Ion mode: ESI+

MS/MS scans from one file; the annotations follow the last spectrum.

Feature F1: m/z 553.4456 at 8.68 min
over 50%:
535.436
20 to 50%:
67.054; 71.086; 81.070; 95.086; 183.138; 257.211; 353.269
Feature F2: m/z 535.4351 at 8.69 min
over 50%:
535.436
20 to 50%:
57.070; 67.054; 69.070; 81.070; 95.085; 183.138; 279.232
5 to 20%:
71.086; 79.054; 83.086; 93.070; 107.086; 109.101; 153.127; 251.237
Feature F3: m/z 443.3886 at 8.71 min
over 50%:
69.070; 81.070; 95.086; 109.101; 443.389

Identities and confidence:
F1 (553.4456): Composition C33H61O6+; not identified further. Class: Glycerolipids.
Assigned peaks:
- m/z 535.436 C33H59O5+ (loss of H2O)
- m/z 353.269 C21H37O4+
- m/z 257.211 C15H29O3+
- m/z 183.138 C11H19O2+
- m/z 95.086 C7H11+
- m/z 81.070 C6H9+
- m/z 71.086 C5H11+
- m/z 67.054 C5H7+
F2 (535.4351): Composition C33H59O5+; not identified further. Another ion of the same compound would help confirm this.
Assigned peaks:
- m/z 535.436 precursor
- m/z 279.232 C18H31O2+
- m/z 251.237 C17H31O+
- m/z 183.138 C11H19O2+
- m/z 153.127 C10H17O+
- m/z 109.101 C8H13+
- m/z 107.086 C8H11+
- m/z 95.085 C7H11+
- m/z 93.070 C7H9+
- m/z 83.086 C6H11+
- m/z 81.070 C6H9+
- m/z 79.054 C6H7+
- m/z 71.086 C5H11+
- m/z 69.070 C5H9+
- m/z 67.054 C5H7+
- m/z 57.070 C4H9+
F3 (443.3886): Composition C30H51O2+; not identified further.
Assigned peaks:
- m/z 443.389 precursor
- m/z 109.101 C8H13+
- m/z 95.086 C7H11+
- m/z 81.070 C6H9+
- m/z 69.070 C5H9+
Ranked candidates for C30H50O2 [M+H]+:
- Inotodiol, CC(C)=CCC(O)C(C)C1CCC2(C)C3=C(CCC12C)C1(C)CCC(O)C(C)(C)C1CC3, p=0.11
- Dipterocarpol, CC(C)=CCCC(C)(O)C1CCC2(C)C1CCC1C3(C)CCC(=O)C(C)(C)C3CCC12C, p=0.05
- CC(C)CCCC(C)C1CCC2C3CCC4CC5(CCC4(C)C3CCC12C)COC(=O)C5, p=0.03
- something else, p=0.81
